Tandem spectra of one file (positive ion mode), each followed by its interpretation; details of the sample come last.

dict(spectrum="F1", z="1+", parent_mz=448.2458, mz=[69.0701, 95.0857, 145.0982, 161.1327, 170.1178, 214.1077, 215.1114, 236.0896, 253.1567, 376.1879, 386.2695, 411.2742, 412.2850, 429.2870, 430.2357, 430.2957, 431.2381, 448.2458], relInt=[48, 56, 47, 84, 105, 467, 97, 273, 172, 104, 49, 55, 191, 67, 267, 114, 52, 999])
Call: Composition C26H35NNaO4+; not identified further. This ion alone may not settle the call. Retention time: 415 s.
Peak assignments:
m/z 448.2458 C26H35NNaO4+ precursor
m/z 430.2357 C26H33NNaO3+ (loss of H2O)
m/z 376.1879 C22H27NNaO3+ (loss of C4H8O)
m/z 253.1567 C16H22NaO+
m/z 236.0896 C10H15NNaO4+
m/z 214.1077 C10H16NO4+
m/z 170.1178 C9H16NO2+
m/z 161.1327 C12H17+
m/z 95.0857 C7H11+
m/z 69.0701 C5H9+

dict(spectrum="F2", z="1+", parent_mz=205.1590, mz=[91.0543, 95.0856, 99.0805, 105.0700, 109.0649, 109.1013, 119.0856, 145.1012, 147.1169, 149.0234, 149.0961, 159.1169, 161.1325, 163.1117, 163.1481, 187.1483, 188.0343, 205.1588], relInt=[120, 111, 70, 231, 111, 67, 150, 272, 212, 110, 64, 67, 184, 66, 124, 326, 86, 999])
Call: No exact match. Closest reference: 5-hydroxyculmorin, CC1(C)C(O)CCC2(C)C3C(O)CC2(C)C(O)C31 ([M+H-2H2O]+ 219.1743), shifted by -14.0157 (-CH2). Ion formula C14H21O+. Treat the relationship as a lead only. Retention time: 410 s.
Peak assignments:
m/z 205.1588 C14H21O+ precursor
m/z 187.1483 C14H19+ (loss of H2O)
m/z 163.1481 C12H19+ (loss of C2H2O)
m/z 163.1117 C11H15O+ (loss of C3H6)
m/z 161.1325 C12H17+ (loss of C2H4O)
m/z 159.1169 C12H15+ (loss of C2H6O)
m/z 149.0961 C10H13O+ (loss of C4H8)
m/z 147.1169 C11H15+ (loss of C3H6O)
m/z 145.1012 C11H13+ (loss of C3H8O)
m/z 119.0856 C9H11+ (loss of C5H10O)
m/z 109.1013 C8H13+ (loss of C6H8O)
m/z 109.0649 C7H9O+ (loss of C7H12)
m/z 105.0700 C8H9+
m/z 99.0805 C6H11O+
m/z 95.0856 C7H11+
m/z 91.0543 C7H7+

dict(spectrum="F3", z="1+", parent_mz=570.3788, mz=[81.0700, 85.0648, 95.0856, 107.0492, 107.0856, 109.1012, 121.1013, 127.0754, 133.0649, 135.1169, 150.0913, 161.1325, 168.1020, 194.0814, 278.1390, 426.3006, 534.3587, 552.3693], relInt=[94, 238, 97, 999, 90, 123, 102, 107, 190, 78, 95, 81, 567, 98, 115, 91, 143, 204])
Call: Composition C34H52NO6+; not identified further. Retention time: 383 s.
Peak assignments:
m/z 552.3693 C34H50NO5+ (loss of H2O)
m/z 534.3587 C34H48NO4+ (loss of 2 H2O)
m/z 426.3006 C27H40NO3+
m/z 278.1390 C15H20NO4+
m/z 194.0814 C10H12NO3+
m/z 168.1020 C9H14NO2+
m/z 161.1325 C12H17+
m/z 150.0913 C9H12NO+
m/z 135.1169 C10H15+
m/z 133.0649 C9H9O+
m/z 127.0754 C7H11O2+
m/z 109.1012 C8H13+
m/z 107.0856 C8H11+
m/z 107.0492 C7H7O+
m/z 95.0856 C7H11+
m/z 85.0648 C5H9O+
m/z 81.0700 C6H9+

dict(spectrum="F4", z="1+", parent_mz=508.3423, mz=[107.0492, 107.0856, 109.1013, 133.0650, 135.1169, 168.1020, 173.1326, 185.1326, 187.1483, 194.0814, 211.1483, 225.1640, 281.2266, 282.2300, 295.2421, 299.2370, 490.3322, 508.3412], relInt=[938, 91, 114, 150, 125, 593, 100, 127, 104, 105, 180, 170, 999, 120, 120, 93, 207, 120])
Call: Precursor ion composition C32H46NO4+; no structure assigned. Retention time: 439 s.
Peak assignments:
m/z 508.3412 C32H46NO4+ precursor
m/z 490.3322 C32H44NO3+ (loss of H2O)
m/z 299.2370 C21H31O+
m/z 295.2421 C22H31+
m/z 281.2266 C21H29+
m/z 225.1640 C17H21+
m/z 211.1483 C16H19+
m/z 194.0814 C10H12NO3+
m/z 187.1483 C14H19+
m/z 185.1326 C14H17+
m/z 173.1326 C13H17+
m/z 168.1020 C9H14NO2+
m/z 135.1169 C10H15+
m/z 133.0650 C9H9O+
m/z 109.1013 C8H13+
m/z 107.0856 C8H11+
m/z 107.0492 C7H7O+

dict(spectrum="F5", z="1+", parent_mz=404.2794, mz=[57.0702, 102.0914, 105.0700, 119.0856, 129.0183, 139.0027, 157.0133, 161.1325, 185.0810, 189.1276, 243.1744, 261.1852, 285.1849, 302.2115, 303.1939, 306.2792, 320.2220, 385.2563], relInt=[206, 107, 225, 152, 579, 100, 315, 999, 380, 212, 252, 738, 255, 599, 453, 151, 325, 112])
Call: Tentative composition C24H38NO4+. This ion alone may not settle the call. Retention time: 452 s.
Peak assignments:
m/z 320.2220 C19H30NO3+ (loss of C5H8O)
m/z 306.2792 C20H36NO+ (loss of C4H2O3)
m/z 302.2115 C19H28NO2+
m/z 285.1849 C19H25O2+
m/z 261.1852 C17H25O2+
m/z 243.1744 C17H23O+
m/z 189.1276 C13H17O+
m/z 185.0810 C9H13O4+
m/z 161.1325 C12H17+
m/z 129.0183 C5H5O4+
m/z 119.0856 C9H11+
m/z 105.0700 C8H9+
m/z 102.0914 C5H12NO+
m/z 57.0702 C4H9+

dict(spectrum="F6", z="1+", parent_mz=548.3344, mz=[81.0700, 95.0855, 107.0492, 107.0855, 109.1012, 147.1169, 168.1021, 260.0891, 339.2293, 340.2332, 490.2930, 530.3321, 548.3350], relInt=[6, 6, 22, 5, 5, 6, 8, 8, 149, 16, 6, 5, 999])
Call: Composition C32H47NNaO5+; not identified further. This ion alone may not settle the call. Retention time: 377 s.
Peak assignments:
m/z 548.3350 C32H47NNaO5+ precursor
m/z 339.2293 C21H32NaO2+
m/z 260.0891 C12H15NNaO4+
m/z 168.1021 C9H14NO2+
m/z 107.0492 C7H7O+
m/z 95.0855 C7H11+
m/z 81.0700 C6H9+

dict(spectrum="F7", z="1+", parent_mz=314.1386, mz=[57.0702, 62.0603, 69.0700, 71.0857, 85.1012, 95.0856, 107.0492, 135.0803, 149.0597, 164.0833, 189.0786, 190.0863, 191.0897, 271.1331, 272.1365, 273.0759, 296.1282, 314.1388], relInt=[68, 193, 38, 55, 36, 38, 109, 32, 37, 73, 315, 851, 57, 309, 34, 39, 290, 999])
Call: Composition C18H20NO4+; not identified further. Retention time: 467 s.
Peak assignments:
m/z 314.1388 C18H20NO4+ precursor
m/z 296.1282 C18H18NO3+ (loss of H2O)
m/z 271.1331 C17H19O3+ (loss of HNCO)
m/z 190.0863 C11H12NO2+
m/z 189.0786 C11H11NO2+•
m/z 149.0597 C9H9O2+
m/z 107.0492 C7H7O+
m/z 95.0856 C7H11+
m/z 85.1012 C6H13+
m/z 71.0857 C5H11+
m/z 69.0700 C5H9+
m/z 62.0603 C2H8NO+
m/z 57.0702 C4H9+

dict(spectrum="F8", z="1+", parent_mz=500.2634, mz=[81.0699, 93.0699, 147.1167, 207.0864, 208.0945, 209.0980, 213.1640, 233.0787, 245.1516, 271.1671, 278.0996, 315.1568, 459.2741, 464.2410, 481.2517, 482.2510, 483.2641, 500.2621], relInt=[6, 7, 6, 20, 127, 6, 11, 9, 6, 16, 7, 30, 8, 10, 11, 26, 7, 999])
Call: Ion C26H39NNaO7+, likely [M+Na]+ of C26H39NO7; structure open. Retention time: 329 s.
Peak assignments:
m/z 500.2621 C26H39NNaO7+ precursor
m/z 482.2510 C26H37NNaO6+ (loss of H2O)
m/z 315.1568 C17H24NaO4+
m/z 278.0996 C12H17NNaO5+
m/z 271.1671 C16H24NaO2+
m/z 245.1516 C14H22NaO2+
m/z 233.0787 C11H14NaO4+
m/z 213.1640 C16H21+
m/z 208.0945 C9H15NNaO3+
m/z 207.0864 C8H15O6+
m/z 147.1167 C11H15+
m/z 93.0699 C7H9+
m/z 81.0699 C6H9+

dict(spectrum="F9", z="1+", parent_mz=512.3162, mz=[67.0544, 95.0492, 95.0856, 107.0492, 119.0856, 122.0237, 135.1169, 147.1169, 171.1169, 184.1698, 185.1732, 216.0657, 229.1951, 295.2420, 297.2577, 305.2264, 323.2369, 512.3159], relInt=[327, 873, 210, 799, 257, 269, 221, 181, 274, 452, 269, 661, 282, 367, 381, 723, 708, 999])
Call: Composition C34H42NO3+; not identified further. Retention time: 466 s.
Peak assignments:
m/z 512.3159 C34H42NO3+ precursor
m/z 323.2369 C23H31O+
m/z 305.2264 C23H29+
m/z 297.2577 C22H33+
m/z 295.2420 C22H31+
m/z 229.1951 C17H25+
m/z 216.0657 C12H10NO3+
m/z 184.1698 C11H22NO+
m/z 171.1169 C13H15+
m/z 147.1169 C11H15+
m/z 135.1169 C10H15+
m/z 122.0237 C6H4NO2+
m/z 119.0856 C9H11+
m/z 107.0492 C7H7O+
m/z 95.0856 C7H11+
m/z 95.0492 C6H7O+
m/z 67.0544 C5H7+

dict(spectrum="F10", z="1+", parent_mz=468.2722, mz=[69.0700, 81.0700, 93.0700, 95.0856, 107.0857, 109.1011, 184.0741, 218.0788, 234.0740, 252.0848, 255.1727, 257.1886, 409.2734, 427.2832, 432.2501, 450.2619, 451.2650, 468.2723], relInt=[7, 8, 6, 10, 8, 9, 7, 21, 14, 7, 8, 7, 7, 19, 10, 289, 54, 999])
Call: Ion C26H39NNaO5+, likely [M+Na]+ of C26H39NO5; structure open. Retention time: 356 s.
Peak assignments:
m/z 468.2723 C26H39NNaO5+ precursor
m/z 450.2619 C26H37NNaO4+ (loss of H2O)
m/z 234.0740 C10H13NNaO4+
m/z 218.0788 C10H13NNaO3+

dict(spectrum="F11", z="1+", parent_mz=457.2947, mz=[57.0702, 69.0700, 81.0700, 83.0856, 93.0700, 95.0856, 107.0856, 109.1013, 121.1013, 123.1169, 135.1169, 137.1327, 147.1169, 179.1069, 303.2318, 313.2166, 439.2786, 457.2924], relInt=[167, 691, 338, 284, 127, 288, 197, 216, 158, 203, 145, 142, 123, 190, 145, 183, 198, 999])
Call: Ion C26H42NaO5+; neutral C26H42O5, RDBE 6; structure open. Retention time: 450 s.
Peak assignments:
m/z 457.2924 C26H42NaO5+ precursor
m/z 313.2166 C21H29O2+
m/z 303.2318 C20H31O2+
m/z 179.1069 C11H15O2+
m/z 147.1169 C11H15+
m/z 137.1327 C10H17+
m/z 135.1169 C10H15+
m/z 123.1169 C9H15+
m/z 109.1013 C8H13+
m/z 107.0856 C8H11+
m/z 95.0856 C7H11+
m/z 93.0700 C7H9+
m/z 83.0856 C6H11+
m/z 81.0700 C6H9+
m/z 69.0700 C5H9+
m/z 57.0702 C4H9+

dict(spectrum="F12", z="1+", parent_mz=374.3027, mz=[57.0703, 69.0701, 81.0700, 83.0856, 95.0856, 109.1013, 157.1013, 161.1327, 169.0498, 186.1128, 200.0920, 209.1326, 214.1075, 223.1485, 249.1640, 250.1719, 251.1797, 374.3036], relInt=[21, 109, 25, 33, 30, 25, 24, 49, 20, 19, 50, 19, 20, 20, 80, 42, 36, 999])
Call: Composition C22H41NNaO2+; not identified further. This ion alone may not settle the call. Retention time: 462 s.
Peak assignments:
m/z 374.3036 C22H41NNaO2+ precursor
m/z 161.1327 C12H17+
m/z 157.1013 C12H13+
m/z 109.1013 C8H13+
m/z 95.0856 C7H11+
m/z 83.0856 C6H11+
m/z 81.0700 C6H9+
m/z 69.0701 C5H9+
m/z 57.0703 C4H9+

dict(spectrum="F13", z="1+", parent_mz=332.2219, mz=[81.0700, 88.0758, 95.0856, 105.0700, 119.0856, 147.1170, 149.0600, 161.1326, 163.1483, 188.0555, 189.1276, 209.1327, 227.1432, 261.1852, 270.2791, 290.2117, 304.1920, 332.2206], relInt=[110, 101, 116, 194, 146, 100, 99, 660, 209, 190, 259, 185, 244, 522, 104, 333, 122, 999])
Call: Composition C20H30NO3+; not identified further. Retention time: 330 s.
Peak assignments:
m/z 332.2206 C20H30NO3+ precursor
m/z 304.1920 C18H26NO3+ (loss of C2H4)
m/z 290.2117 C18H28NO2+ (loss of C2H2O)
m/z 261.1852 C17H25O2+ (loss of C3H5NO)
m/z 227.1432 C16H19O+
m/z 189.1276 C13H17O+
m/z 163.1483 C12H19+
m/z 161.1326 C12H17+
m/z 149.0600 C9H9O2+
m/z 147.1170 C11H15+
m/z 119.0856 C9H11+
m/z 105.0700 C8H9+
m/z 95.0856 C7H11+
m/z 88.0758 C4H10NO+
m/z 81.0700 C6H9+

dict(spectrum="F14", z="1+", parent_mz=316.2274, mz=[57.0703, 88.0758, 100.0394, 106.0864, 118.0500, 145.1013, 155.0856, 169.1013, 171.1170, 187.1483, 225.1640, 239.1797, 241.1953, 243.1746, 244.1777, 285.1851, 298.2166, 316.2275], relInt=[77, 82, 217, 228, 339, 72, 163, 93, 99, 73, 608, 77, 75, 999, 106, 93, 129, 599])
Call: Composition C20H30NO2+; not identified further. Retention time: 356 s.
Peak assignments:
m/z 316.2275 C20H30NO2+ precursor
m/z 298.2166 C20H28NO+ (loss of H2O)
m/z 285.1851 C19H25O2+ (loss of CH5N)
m/z 243.1746 C17H23O+ (loss of C3H7NO)
m/z 241.1953 C18H25+ (loss of C2H5NO2)
m/z 239.1797 C18H23+ (loss of C2H7NO2)
m/z 225.1640 C17H21+ (loss of C3H9NO2)
m/z 187.1483 C14H19+
m/z 171.1170 C13H15+
m/z 169.1013 C13H13+
m/z 155.0856 C12H11+
m/z 145.1013 C11H13+
m/z 106.0864 C4H12NO2+
m/z 100.0394 C4H6NO2+
m/z 88.0758 C4H10NO+
m/z 57.0703 C4H9+

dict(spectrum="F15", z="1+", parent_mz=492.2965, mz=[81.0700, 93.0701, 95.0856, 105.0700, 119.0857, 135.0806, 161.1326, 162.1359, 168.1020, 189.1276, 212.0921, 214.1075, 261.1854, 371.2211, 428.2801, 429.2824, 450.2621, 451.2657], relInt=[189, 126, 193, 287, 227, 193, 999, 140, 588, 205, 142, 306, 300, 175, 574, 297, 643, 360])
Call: Composition C27H42NO7+; not identified further. Retention time: 348 s.
Peak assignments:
m/z 450.2621 C25H38O7+•
m/z 428.2801 C26H38NO4+ (loss of CH2O2 + H2O)
m/z 371.2211 C23H31O4+
m/z 261.1854 C17H25O2+
m/z 214.1075 C10H16NO4+
m/z 212.0921 C10H14NO4+
m/z 189.1276 C13H17O+
m/z 168.1020 C9H14NO2+
m/z 161.1326 C12H17+
m/z 135.0806 C9H11O+
m/z 119.0857 C9H11+
m/z 105.0700 C8H9+
m/z 95.0856 C7H11+
m/z 93.0701 C7H9+
m/z 81.0700 C6H9+

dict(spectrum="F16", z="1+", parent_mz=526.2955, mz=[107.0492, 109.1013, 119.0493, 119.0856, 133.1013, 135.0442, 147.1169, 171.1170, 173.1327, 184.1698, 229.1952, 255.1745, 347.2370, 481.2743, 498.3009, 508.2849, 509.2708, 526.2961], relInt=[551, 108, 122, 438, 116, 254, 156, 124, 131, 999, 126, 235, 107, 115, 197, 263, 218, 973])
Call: Composition C34H40NO4+; not identified further. Retention time: 434 s.
Peak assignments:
m/z 526.2961 C34H40NO4+ precursor
m/z 509.2708 C34H37O4+ (loss of NH3)
m/z 508.2849 C34H38NO3+ (loss of H2O)
m/z 498.3009 C33H40NO3+ (loss of CO)
m/z 481.2743 C33H37O3+ (loss of CH3NO)
m/z 347.2370 C25H31O+
m/z 255.1745 C18H23O+
m/z 229.1952 C17H25+
m/z 184.1698 C11H22NO+
m/z 173.1327 C13H17+
m/z 171.1170 C13H15+
m/z 147.1169 C11H15+
m/z 135.0442 C8H7O2+
m/z 133.1013 C10H13+
m/z 119.0856 C9H11+
m/z 119.0493 C8H7O+
m/z 109.1013 C8H13+
m/z 107.0492 C7H7O+

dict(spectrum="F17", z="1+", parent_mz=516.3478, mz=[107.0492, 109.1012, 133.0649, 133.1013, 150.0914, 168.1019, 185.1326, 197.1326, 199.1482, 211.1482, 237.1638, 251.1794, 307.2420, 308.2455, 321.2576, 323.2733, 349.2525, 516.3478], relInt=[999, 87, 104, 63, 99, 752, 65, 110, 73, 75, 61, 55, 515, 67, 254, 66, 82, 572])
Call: Precursor ion composition C34H46NO3+; no structure assigned. Retention time: 461 s.
Peak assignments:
m/z 516.3478 C34H46NO3+ precursor
m/z 349.2525 C25H33O+
m/z 323.2733 C24H35+
m/z 321.2576 C24H33+
m/z 307.2420 C23H31+
m/z 251.1794 C19H23+
m/z 237.1638 C18H21+
m/z 211.1482 C16H19+
m/z 199.1482 C15H19+
m/z 197.1326 C15H17+
m/z 185.1326 C14H17+
m/z 168.1019 C9H14NO2+
m/z 150.0914 C9H12NO+
m/z 133.1013 C10H13+
m/z 133.0649 C9H9O+
m/z 109.1012 C8H13+
m/z 107.0492 C7H7O+

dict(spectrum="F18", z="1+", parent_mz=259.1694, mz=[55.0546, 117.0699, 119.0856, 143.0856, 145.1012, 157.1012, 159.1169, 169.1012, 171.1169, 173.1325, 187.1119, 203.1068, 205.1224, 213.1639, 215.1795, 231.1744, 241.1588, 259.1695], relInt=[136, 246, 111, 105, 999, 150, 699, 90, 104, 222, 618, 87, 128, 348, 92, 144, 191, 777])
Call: Composition C17H23O2+; not identified further. Retention time: 335 s.
Peak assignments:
m/z 259.1695 C17H23O2+ precursor
m/z 241.1588 C17H21O+ (loss of H2O)
m/z 231.1744 C16H23O+ (loss of CO)
m/z 215.1795 C16H23+ (loss of CO2)
m/z 213.1639 C16H21+ (loss of CH2O2)
m/z 205.1224 C13H17O2+ (loss of C4H6)
m/z 203.1068 C13H15O2+ (loss of C4H8)
m/z 187.1119 C13H15O+ (loss of C4H8O)
m/z 173.1325 C13H17+ (loss of C4H6O2)
m/z 171.1169 C13H15+ (loss of C4H8O2)
m/z 169.1012 C13H13+ (loss of C4H10O2)
m/z 159.1169 C12H15+
m/z 157.1012 C12H13+
m/z 145.1012 C11H13+
m/z 143.0856 C11H11+
m/z 119.0856 C9H11+
m/z 117.0699 C9H9+
m/z 55.0546 C4H7+

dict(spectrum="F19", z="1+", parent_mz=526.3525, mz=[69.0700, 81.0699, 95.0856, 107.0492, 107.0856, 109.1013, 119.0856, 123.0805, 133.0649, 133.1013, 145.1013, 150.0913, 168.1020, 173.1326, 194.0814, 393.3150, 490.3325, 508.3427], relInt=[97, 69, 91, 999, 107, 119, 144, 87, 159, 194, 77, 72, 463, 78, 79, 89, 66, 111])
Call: Composition C32H48NO5+; not identified further. Retention time: 377 s.
Peak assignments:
m/z 508.3427 C32H46NO4+ (loss of H2O)
m/z 490.3325 C32H44NO3+ (loss of 2 H2O)
m/z 393.3150 C28H41O+
m/z 194.0814 C10H12NO3+
m/z 173.1326 C13H17+
m/z 168.1020 C9H14NO2+
m/z 150.0913 C9H12NO+
m/z 145.1013 C11H13+
m/z 133.1013 C10H13+
m/z 133.0649 C9H9O+
m/z 123.0805 C8H11O+
m/z 119.0856 C9H11+
m/z 109.1013 C8H13+
m/z 107.0856 C8H11+
m/z 107.0492 C7H7O+
m/z 95.0856 C7H11+
m/z 81.0699 C6H9+
m/z 69.0700 C5H9+

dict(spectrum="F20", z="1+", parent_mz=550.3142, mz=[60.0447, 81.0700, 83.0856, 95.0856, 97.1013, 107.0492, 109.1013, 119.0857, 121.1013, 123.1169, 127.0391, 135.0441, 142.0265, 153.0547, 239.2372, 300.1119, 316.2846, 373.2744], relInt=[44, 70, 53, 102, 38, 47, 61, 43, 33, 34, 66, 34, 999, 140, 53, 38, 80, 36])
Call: Ion C26H49NO9P+, likely [M+H]+ of C26H48NO9P; structure open. Retention time: 345 s.
Peak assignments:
m/z 316.2846 C18H38NO3+
m/z 239.2372 C16H31O+
m/z 153.0547 C8H9O3+
m/z 142.0265 C2H9NO4P+
m/z 127.0391 C6H7O3+
m/z 119.0857 C9H11+
m/z 109.1013 C8H13+
m/z 107.0492 C7H7O+
m/z 95.0856 C7H11+
m/z 83.0856 C6H11+
m/z 81.0700 C6H9+
m/z 60.0447 C2H6NO+
Chance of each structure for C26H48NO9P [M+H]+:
CC1CCCCCCCCCCCCCC(O)C(O)C2OC2C(OP(=O)(O)OCCN)CC=CC(=O)O1 (in silico) 0.15
other 0.85

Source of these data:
Source: Alternaria
Acquired on: Q Exactive
Preparation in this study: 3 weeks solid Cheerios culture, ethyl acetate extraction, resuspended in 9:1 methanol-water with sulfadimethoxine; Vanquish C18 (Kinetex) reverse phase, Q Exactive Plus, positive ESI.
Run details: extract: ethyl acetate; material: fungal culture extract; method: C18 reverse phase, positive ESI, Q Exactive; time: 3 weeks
Study: Chemical and Genetic Fungal Diversity
